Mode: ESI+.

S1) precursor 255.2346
255.235: 43% [C16H31O2+ (precursor)],
238.229: 20%,
237.224: 100% [C16H29O+],
237.192: 21%,
236.210: 16%,
219.213: 82% [C16H27+],
199.169: 15% [C12H23O2+],
195.175: 16% [C13H23O+],
185.157: 21% [C11H21O2+],
181.162: 20% [C12H21O+],
167.147: 20%,
163.150: 27%,
153.132: 30%,
149.136: 33%,
143.109: 21% [C8H15O2+],
139.113: 28% [C9H15O+],
137.135: 23% [C10H17+],
135.120: 29% [C10H15+],
125.063: 19%,
121.104: 25% [C9H13+],
111.118: 23% [C8H15+],
109.104: 20%,
107.086: 30% [C8H11+],
99.123: 16%,
97.106: 38%,
97.068: 23%,
95.089: 19%,
83.088: 17% [C6H11+]
-> Composition C16H31O2+; not identified further. tR 360 s.

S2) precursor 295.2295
295.228: 21% [C18H31O3+ (precursor)],
278.223: 28%,
277.220: 100% [C18H29O2+],
259.208: 11% [C18H27O+],
233.226: 5%,
231.213: 5% [C17H27+],
189.129: 6%,
187.147: 4%,
179.146: 11% [C12H19O+],
163.114: 5% [C11H15O+],
161.133: 9% [C12H17+],
151.115: 15%,
147.123: 5%,
139.080: 4%,
137.136: 4%,
135.119: 7% [C10H15+],
131.088: 5% [C10H11+],
127.110: 5%,
125.099: 10%,
123.117: 5% [C9H15+],
111.082: 8% [C7H11O+],
107.088: 10% [C8H11+],
105.072: 6% [C8H9+],
99.083: 10%,
95.088: 5% [C7H11+],
95.051: 5% [C6H7O+],
93.075: 6%,
91.056: 5% [C7H7+]
-> Composition C18H31O3+; not identified further. tR 369 s.

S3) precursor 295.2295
295.228: 49% [C18H31O3+ (precursor)],
279.233: 65%,
278.221: 10%,
277.219: 100% [C18H29O2+],
259.209: 11% [C18H27O+],
255.234: 13%,
249.224: 10% [C17H29O+],
231.176: 9% [C16H23O+],
191.146: 15% [C13H19O+],
189.119: 10%,
171.116: 15%,
159.118: 14% [C12H15+],
151.114: 10% [C10H15O+],
147.119: 11% [C11H15+],
141.129: 12% [C9H17O+],
139.114: 17% [C9H15O+],
139.076: 14% [C8H11O2+],
135.117: 14% [C10H15+],
131.088: 13% [C10H11+],
127.117: 12%,
125.097: 16% [C8H13O+],
123.082: 9% [C8H11O+],
121.102: 14% [C9H13+],
107.090: 15%,
105.073: 11%,
97.065: 12% [C6H9O+],
95.087: 21% [C7H11+],
93.072: 15% [C7H9+]
-> Composition C18H31O3+; not identified further. tR 316 s.

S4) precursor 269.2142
269.218: 38%,
251.202: 50% [C16H27O2+],
235.207: 13%,
233.194: 22% [C16H25O+],
223.208: 27% [C15H27O+],
217.196: 20%,
216.184: 14%,
215.182: 25% [C16H23+],
207.211: 12% [C15H27+],
205.198: 100% [C15H25+],
177.129: 13%,
165.127: 15%,
156.147: 13%,
155.146: 93% [C10H19O+],
153.132: 12%,
151.118: 19%,
137.097: 20% [C9H13O+],
135.119: 33% [C10H15+],
133.104: 15%,
123.117: 15% [C9H15+],
121.104: 31%,
111.120: 16%,
109.105: 18%,
97.103: 25% [C7H13+],
97.068: 31%,
95.087: 25% [C7H11+],
85.105: 20%,
83.087: 12% [C6H11+]
-> Composition C16H29O3+; not identified further. tR 359 s.

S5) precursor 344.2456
327.235: 13%,
326.235: 35% [C18H32NO4+],
325.219: 9%,
311.224: 22%,
309.229: 17%,
308.225: 45% [C18H30NO3+],
293.212: 14%,
268.188: 10%,
240.163: 100% [C13H22NO3+],
233.193: 41% [C16H25O+],
215.181: 18% [C16H23+],
205.195: 11% [C15H25+],
191.184: 11%,
165.129: 25% [C11H17O+],
164.082: 12%,
163.078: 86% [C10H11O2+],
161.134: 15% [C12H17+],
159.118: 9% [C12H15+],
149.133: 10% [C11H17+],
149.098: 10% [C10H13O+],
147.119: 19% [C11H15+],
142.052: 11% [C6H8NO3+],
137.099: 13%,
135.120: 9%,
107.088: 12%,
105.073: 16%,
105.035: 24% [C7H5O+],
76.041: 29% [C2H6NO2+]
-> Ion formula probably C18H34NO5+. tR 226 s.

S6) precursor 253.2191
253.218: 42% [C16H29O2+ (precursor)],
235.209: 100% [C16H27O+],
218.199: 11%,
217.198: 71% [C16H25+],
191.181: 12% [C14H23+],
179.144: 17% [C12H19O+],
175.150: 10% [C13H19+],
165.129: 21% [C11H17O+],
161.135: 18%,
157.124: 11% [C9H17O2+],
155.111: 11%,
153.166: 10% [C11H21+],
151.151: 19% [C11H19+],
147.123: 16%,
141.129: 28% [C9H17O+],
139.115: 16%,
135.119: 18% [C10H15+],
133.103: 21% [C10H13+],
127.113: 11% [C8H15O+],
123.119: 19% [C9H15+],
121.104: 16% [C9H13+],
111.119: 44% [C8H15+],
109.104: 16%,
107.089: 18%,
97.104: 25% [C7H13+],
97.067: 19% [C6H9O+],
95.089: 33%,
83.088: 25% [C6H11+]
-> Composition C16H29O2+; not identified further. tR 338 s.

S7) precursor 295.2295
295.229: 14% [C18H31O3+ (precursor)],
279.232: 7%,
278.223: 19%,
277.220: 100% [C18H29O2+],
259.206: 9% [C18H27O+],
242.203: 7%,
241.194: 12%,
197.081: 7%,
179.146: 12% [C12H19O+],
171.100: 11%,
163.147: 10%,
161.134: 9% [C12H17+],
161.101: 6%,
153.093: 8% [C9H13O2+],
151.114: 12% [C10H15O+],
149.099: 6% [C10H13O+],
148.124: 6%,
147.126: 7%,
135.120: 9% [C10H15+],
133.108: 7%,
131.088: 6% [C10H11+],
123.121: 6%,
113.097: 8% [C7H13O+],
109.103: 8% [C8H13+],
107.087: 8% [C8H11+],
99.091: 6%,
93.071: 10% [C7H9+],
81.073: 6%
-> Composition C18H31O3+; not identified further. tR 371 s.

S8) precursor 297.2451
297.248: 15% [C18H33O3+ (precursor)],
280.238: 37%,
279.270: 13%,
279.235: 100% [C18H31O2+],
279.197: 17%,
261.224: 20% [C18H29O+],
245.191: 15% [C17H25O+],
209.155: 19% [C13H21O2+],
189.110: 13%,
179.144: 16% [C12H19O+],
165.095: 13%,
164.180: 13%,
164.122: 13%,
163.148: 18% [C12H19+],
161.137: 12%,
159.118: 14% [C12H15+],
149.136: 19%,
149.096: 12% [C10H13O+],
147.117: 17% [C11H15+],
137.133: 50% [C10H17+],
135.117: 18% [C10H15+],
133.101: 18% [C10H13+],
113.099: 22%,
109.102: 29% [C8H13+],
107.089: 46%,
99.085: 18%,
97.105: 14%,
95.087: 29% [C7H11+]
-> Composition C18H33O3+; not identified further. tR 294 s.

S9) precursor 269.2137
251.201: 22% [C16H27O2+],
235.208: 5%,
224.211: 16%,
223.208: 100% [C15H27O+],
205.201: 5%,
184.143: 4%,
183.140: 16% [C11H19O2+],
151.154: 5%,
147.120: 4% [C11H15+],
141.129: 22% [C9H17O+],
123.120: 5%,
121.105: 5%,
111.083: 5% [C7H11O+],
109.102: 6% [C8H13+],
107.087: 6% [C8H11+],
95.088: 6% [C7H11+],
93.072: 4% [C7H9+],
83.088: 4%,
81.075: 5%
-> Ion formula probably C16H29O3+. tR 353 s.

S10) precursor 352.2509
352.250: 83% [C20H34NO4+ (precursor)],
350.229: 5%,
350.153: 5%,
335.240: 26%,
334.240: 100% [C20H32NO3+],
229.200: 6%,
210.115: 6% [C11H16NO3+],
203.183: 5% [C15H23+],
198.115: 13% [C10H16NO3+],
197.102: 6%,
196.101: 10%,
183.091: 6%,
182.082: 7% [C9H12NO3+],
173.133: 6% [C13H17+],
159.119: 6% [C12H15+],
156.070: 16%,
147.117: 6% [C11H15+],
144.068: 16% [C6H10NO3+],
142.052: 5% [C6H8NO3+],
137.134: 5% [C10H17+],
133.103: 5% [C10H13+],
132.067: 7% [C5H10NO3+],
131.088: 6% [C10H11+],
116.036: 5% [C4H6NO3+],
109.102: 8% [C8H13+],
107.086: 6% [C8H11+],
95.087: 7% [C7H11+],
93.072: 5% [C7H9+]
-> Ion formula probably C20H34NO4+. tR 288 s.

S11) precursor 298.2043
298.204: 100% [C16H28NO4+ (precursor)],
283.151: 3%,
282.208: 8%,
280.193: 15% [C16H26NO3+],
279.195: 4%,
265.147: 3%,
252.198: 8% [C15H26NO2+],
241.183: 8% [C14H25O3+],
224.174: 7%,
223.173: 38% [C14H23O2+],
206.166: 3%,
205.160: 8% [C14H21O+],
187.151: 9% [C14H19+],
177.166: 6% [C13H21+],
151.116: 3%,
149.135: 3% [C11H17+],
148.123: 4%,
147.120: 5%,
133.103: 9% [C10H13+],
131.086: 3% [C10H11+],
125.098: 5% [C8H13O+],
121.105: 3%,
111.083: 7% [C7H11O+],
109.105: 3%,
107.087: 5% [C8H11+],
95.088: 8%,
91.058: 4%,
76.043: 11%
-> Ion formula probably C16H28NO4+. tR 201 s.

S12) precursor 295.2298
295.227: 97% [C18H31O3+ (precursor)],
279.235: 54%,
279.197: 10% [C17H27O3+],
277.218: 100% [C18H29O2+],
259.209: 15% [C18H27O+],
251.225: 11%,
249.217: 10%,
209.160: 12%,
181.127: 14%,
171.120: 11%,
167.108: 22% [C10H15O2+],
163.113: 16% [C11H15O+],
161.134: 35% [C12H17+],
153.127: 10% [C10H17O+],
151.117: 18%,
149.101: 10%,
136.092: 11%,
135.120: 13%,
133.106: 10%,
131.085: 16%,
129.070: 12% [C10H9+],
127.115: 14% [C8H15O+],
126.133: 11%,
109.105: 21%,
107.086: 14% [C8H11+],
101.062: 14% [C5H9O2+],
95.087: 21% [C7H11+],
87.919: 12%
-> Composition C18H31O3+; not identified further. tR 319 s.

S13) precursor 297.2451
297.247: 41% [C18H33O3+ (precursor)],
280.265: 24%,
279.236: 100% [C18H31O2+],
279.193: 22%,
277.217: 26%,
263.201: 26% [C17H27O2+],
262.228: 20%,
261.226: 31% [C18H29O+],
261.187: 33%,
261.143: 24%,
257.250: 22%,
243.213: 30% [C18H27+],
233.227: 35% [C17H29+],
217.084: 19%,
203.144: 19%,
161.136: 18%,
151.181: 20%,
151.118: 28%,
147.123: 20%,
147.074: 19%,
139.076: 26% [C8H11O2+],
137.135: 21% [C10H17+],
137.012: 18%,
130.111: 18%,
119.086: 20% [C9H11+],
111.082: 24% [C7H11O+],
95.087: 24% [C7H11+],
93.071: 33% [C7H9+]
-> Composition C18H33O3+; not identified further. tR 311 s.

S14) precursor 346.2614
346.262: 5% [C18H36NO5+ (precursor)],
344.244: 9%,
329.255: 17%,
328.249: 67% [C18H34NO4+],
327.237: 20%,
326.235: 42%,
311.243: 19%,
310.240: 100% [C18H32NO3+],
309.221: 5%,
308.224: 15%,
293.212: 6% [C18H29O3+],
251.203: 16% [C16H27O2+],
235.208: 16% [C16H27O+],
233.194: 9% [C16H25O+],
218.202: 9%,
217.197: 11% [C16H25+],
164.081: 5%,
151.153: 5%,
147.120: 5% [C11H15+],
145.100: 5%,
139.116: 9%,
135.121: 6%,
133.104: 6% [C10H13+],
123.121: 8%,
121.102: 7% [C9H13+],
109.104: 13% [C8H13+],
95.088: 12% [C7H11+],
76.042: 14%
-> Ion formula probably C18H36NO5+. tR 237 s.
Ranked candidates for C18H35NO5 [M+H]+: Broussonetine D, O=C(CCCCO)CCCCCCCCC1NC(CO)C(O)C1O: 0.09; Broussonetine C, O=C(CCCO)CCCCCCCCCC1NC(CO)C(O)C1O: 0.09; CC1NC(CCC(O)CCCCCCC(O)CC(=O)O)CCC1O: 0.06; something else: 0.76

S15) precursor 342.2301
342.230: 13% [C18H32NO5+ (precursor)],
340.257: 6%,
340.212: 10%,
325.224: 15%,
324.220: 24% [C18H30NO4+],
323.226: 6%,
323.192: 11%,
309.207: 9%,
308.190: 7% [C17H26NO4+],
291.170: 6%,
271.172: 10% [C18H23O2+],
267.200: 9% [C16H27O3+],
250.187: 6%,
249.188: 28% [C16H25O2+],
228.121: 6%,
221.191: 7% [C15H25O+],
200.123: 7%,
172.106: 7%,
163.112: 10% [C11H15O+],
163.078: 100% [C10H11O2+],
153.095: 7%,
147.117: 7% [C11H15+],
125.098: 8% [C8H13O+],
123.121: 7%,
121.105: 8%,
111.081: 7% [C7H11O+],
105.036: 37% [C7H5O+],
97.069: 7%
-> Ion formula probably C18H32NO5+. tR 213 s.

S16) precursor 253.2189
236.230: 25%,
236.209: 36%,
235.207: 89% [C16H27O+],
217.197: 100% [C16H25+],
197.155: 36% [C12H21O2+],
193.197: 31% [C14H25+],
193.166: 29%,
183.138: 42% [C11H19O2+],
179.142: 38%,
165.129: 51% [C11H17O+],
161.136: 31%,
157.123: 32% [C9H17O2+],
151.152: 26%,
147.118: 38%,
139.114: 43% [C9H15O+],
137.134: 34% [C10H17+],
135.121: 52%,
125.098: 24% [C8H13O+],
123.118: 22% [C9H15+],
122.105: 31%,
121.104: 32%,
111.118: 81% [C8H15+],
105.071: 57% [C8H9+],
97.102: 46% [C7H13+],
97.071: 22%,
95.088: 38% [C7H11+],
85.068: 23%,
83.089: 33%
-> Composition C16H29O2+; not identified further. tR 335 s.

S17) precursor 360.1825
358.175: 4%,
343.152: 7%,
342.222: 6%,
341.262: 4%,
341.234: 7%,
325.128: 5%,
323.252: 5%,
316.091: 4%,
309.166: 4%,
291.161: 4% [C17H23O4+],
257.162: 4%,
201.126: 7%,
165.091: 5% [C10H13O2+],
164.083: 14%,
163.077: 100% [C10H11O2+],
163.026: 4%,
156.904: 4%,
125.097: 4% [C8H13O+],
118.090: 4%,
116.109: 5% [C6H14NO+],
112.080: 5%,
105.035: 35% [C7H5O+],
104.037: 4% [C3H6NO3+],
86.097: 4% [C5H12N+],
76.042: 4%
-> Composition C20H26NO5+; not identified further. tR 157 s.

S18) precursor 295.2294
295.226: 70% [C18H31O3+ (precursor)],
279.235: 56%,
278.223: 39%,
277.217: 100% [C18H29O2+],
260.214: 25%,
259.209: 46% [C18H27O+],
249.222: 29% [C17H29O+],
231.219: 31%,
221.156: 32% [C14H21O2+],
217.160: 24% [C15H21O+],
214.090: 20%,
207.086: 19%,
206.158: 21%,
188.108: 19%,
181.089: 24% [C10H13O3+],
165.167: 22% [C12H21+],
165.091: 30% [C10H13O2+],
161.133: 25% [C12H17+],
151.114: 32% [C10H15O+],
137.140: 21%,
137.095: 19%,
135.118: 70% [C10H15+],
131.086: 18% [C10H11+],
123.118: 24% [C9H15+],
121.104: 33% [C9H13+],
109.105: 22%,
95.087: 27% [C7H11+],
93.073: 25%
-> Composition C18H31O3+; not identified further. tR 315 s.

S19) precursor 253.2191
253.220: 28% [C16H29O2+ (precursor)],
237.225: 13%,
236.213: 20%,
235.209: 100% [C16H27O+],
219.213: 17%,
217.198: 79% [C16H25+],
193.198: 15% [C14H25+],
165.129: 12% [C11H17O+],
161.135: 15%,
151.151: 19% [C11H19+],
151.113: 14% [C10H15O+],
149.134: 12% [C11H17+],
147.119: 17%,
143.108: 11% [C8H15O2+],
139.114: 17% [C9H15O+],
137.134: 11% [C10H17+],
137.100: 11%,
135.119: 23% [C10H15+],
133.103: 15% [C10H13+],
125.135: 23% [C9H17+],
123.119: 15% [C9H15+],
121.103: 24% [C9H13+],
111.119: 41% [C8H15+],
109.104: 17% [C8H13+],
97.104: 32% [C7H13+],
95.088: 24% [C7H11+],
93.073: 13%,
83.088: 27% [C6H11+]
-> Composition C16H29O2+; not identified further. tR 348 s.

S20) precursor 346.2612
329.253: 13%,
328.250: 35% [C18H34NO4+],
327.231: 9%,
326.239: 22%,
311.241: 23%,
310.241: 100% [C18H32NO3+],
308.223: 10%,
293.212: 17% [C18H29O3+],
273.185: 6%,
254.175: 7%,
252.208: 7%,
251.203: 11% [C16H27O2+],
235.207: 10% [C16H27O+],
217.195: 14% [C16H25+],
212.128: 7%,
186.113: 7% [C9H16NO3+],
163.076: 7% [C10H11O2+],
151.153: 7%,
149.133: 9% [C11H17+],
149.101: 8%,
123.120: 11%,
121.103: 10% [C9H13+],
119.086: 14% [C9H11+],
111.081: 8% [C7H11O+],
109.104: 7% [C8H13+],
105.034: 7% [C7H5O+],
95.087: 7% [C7H11+],
76.041: 25% [C2H6NO2+]
-> C18H36NO5+; most likely C18H35NO5 as [M+H]+. No structure assigned. tR 240 s.
Ranked candidates for C18H35NO5 [M+H]+: O=C(O)CNC(=O)CCCCCCCC(O)CCCCCCCO (in silico): 0.08; O=C(O)CNC(=O)CCCCCCCCC(O)CCCCCCO (in silico): 0.07; something else: 0.85

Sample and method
Organism: Homo sapiens
Instrument: maXis
Preparation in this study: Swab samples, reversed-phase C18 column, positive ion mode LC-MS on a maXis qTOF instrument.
This injection: material: swab, ear; method: C18 column, positive mode, maXis
Title: Surferbiome Morocco
Repository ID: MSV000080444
